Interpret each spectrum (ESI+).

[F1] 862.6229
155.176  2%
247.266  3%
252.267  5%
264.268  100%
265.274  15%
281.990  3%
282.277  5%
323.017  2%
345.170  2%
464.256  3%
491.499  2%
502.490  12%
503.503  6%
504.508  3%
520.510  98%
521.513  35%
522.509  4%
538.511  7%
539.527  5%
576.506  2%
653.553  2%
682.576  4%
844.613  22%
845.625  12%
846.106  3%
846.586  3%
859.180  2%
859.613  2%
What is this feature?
Level 3: C46H87NO13 | [M+H]+ | Hex2Cer 18:1;O2/16:0 or isomer. Class: dihexosylceramide. Observed at 362 s.
Peak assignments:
- m/z 252.267 C17H34N+
- m/z 264.268 C18H34N+
- m/z 282.277 C18H36NO+
- m/z 520.510 C34H66NO2+
- m/z 844.613 C46H86NO12+ (loss of H2O)

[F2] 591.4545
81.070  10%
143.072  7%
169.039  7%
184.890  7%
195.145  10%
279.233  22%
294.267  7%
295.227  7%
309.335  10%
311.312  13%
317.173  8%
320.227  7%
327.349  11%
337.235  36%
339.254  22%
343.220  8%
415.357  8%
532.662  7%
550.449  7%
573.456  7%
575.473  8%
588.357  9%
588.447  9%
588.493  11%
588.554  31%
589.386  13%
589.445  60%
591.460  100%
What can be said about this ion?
No confident match or formula. Observed at 371 s.

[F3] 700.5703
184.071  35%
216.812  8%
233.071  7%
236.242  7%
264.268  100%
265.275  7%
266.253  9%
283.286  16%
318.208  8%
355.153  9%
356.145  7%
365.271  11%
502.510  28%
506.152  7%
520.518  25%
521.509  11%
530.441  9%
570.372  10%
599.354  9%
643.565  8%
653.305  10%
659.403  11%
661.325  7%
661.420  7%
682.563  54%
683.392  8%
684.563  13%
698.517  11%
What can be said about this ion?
Lipid: HexCer 18:1;O2/16:0 (C40H77NO8, [M+H]+). Observed at 379 s.
Peak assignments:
- m/z 264.268 C18H34N+
- m/z 365.271 C25H35NO+•
- m/z 521.509 C38H65+ (loss of C2H13NO8)
- m/z 530.441 C30H60NO6+ (loss of C10H18O2)

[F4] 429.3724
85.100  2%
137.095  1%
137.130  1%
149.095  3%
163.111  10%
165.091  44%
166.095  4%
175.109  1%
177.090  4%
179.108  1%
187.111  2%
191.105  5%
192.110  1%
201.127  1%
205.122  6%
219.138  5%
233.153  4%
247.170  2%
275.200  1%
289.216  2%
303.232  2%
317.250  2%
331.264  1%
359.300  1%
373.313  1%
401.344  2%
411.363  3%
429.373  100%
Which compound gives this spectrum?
Ion formula C29H49O2+; adduct and structure open. Class: Prenol lipids. Observed at 391 s.
Peak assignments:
- m/z 149.095 C10H13O+
- m/z 163.111 C11H15O+
- m/z 165.091 C10H13O2+
- m/z 177.090 C11H13O2+
- m/z 191.105 C12H15O2+
- m/z 205.122 C13H17O2+
- m/z 219.138 C14H19O2+
- m/z 233.153 C15H21O2+ (loss of C14H28)
- m/z 247.170 C16H23O2+ (loss of C13H26)
- m/z 411.363 C29H47O+ (loss of H2O)
- m/z 429.373 C29H49O2+ (precursor)

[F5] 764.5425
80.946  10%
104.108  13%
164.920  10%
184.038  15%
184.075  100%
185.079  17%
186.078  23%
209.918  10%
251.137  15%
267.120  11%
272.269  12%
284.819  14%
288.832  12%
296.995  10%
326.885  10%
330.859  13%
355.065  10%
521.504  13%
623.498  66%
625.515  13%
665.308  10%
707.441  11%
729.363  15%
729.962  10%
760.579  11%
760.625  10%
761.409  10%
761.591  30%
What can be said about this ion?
Ion formula C40H79NO10P+; adduct and structure open. Class: Glycerophospholipids. Observed at 429 s.
Peak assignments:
- m/z 184.038 C11H6NO2+
- m/z 184.075 C12H10NO+
- m/z 267.120 C14H19O5+
- m/z 521.504 C38H65+
- m/z 623.498 C34H72O7P+ (loss of C6H7NO3)
- m/z 625.515 C34H74O7P+ (loss of C6H5NO3)

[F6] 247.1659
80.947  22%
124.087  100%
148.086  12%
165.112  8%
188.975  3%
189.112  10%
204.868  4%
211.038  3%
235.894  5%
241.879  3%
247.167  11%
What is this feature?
Ion formula C12H19N6+; adduct and structure open. Observed at 435 s.
Peak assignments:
- m/z 124.087 C6H10N3+ (loss of C6H9N3)
- m/z 148.086 C8H10N3+ (loss of C4H9N3)
- m/z 189.112 C10H13N4+ (loss of C2H6N2)
- m/z 247.167 C12H19N6+ (precursor)

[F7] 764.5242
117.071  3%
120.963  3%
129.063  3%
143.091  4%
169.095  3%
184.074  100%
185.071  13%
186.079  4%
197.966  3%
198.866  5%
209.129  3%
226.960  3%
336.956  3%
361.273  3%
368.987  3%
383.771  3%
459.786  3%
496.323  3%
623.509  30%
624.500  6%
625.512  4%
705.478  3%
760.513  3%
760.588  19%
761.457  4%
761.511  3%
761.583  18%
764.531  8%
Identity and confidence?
Ion formula C43H75NO8P+; adduct and structure open. Class: Glycerophospholipids. Observed at 443 s.
Peak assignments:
- m/z 184.074 C5H15NO4P+

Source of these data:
Species: Homo sapiens
MS platform: maXis
Preparation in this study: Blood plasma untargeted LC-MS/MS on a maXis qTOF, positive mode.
Clinical group: before antibiotics
Material: blood plasma
Treatment: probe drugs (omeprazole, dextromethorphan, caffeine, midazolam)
Time: 000 min after dosing
Method: LC-MS/MS positive mode maXis
Title: INN - Drug Metabolism Blood
MassIVE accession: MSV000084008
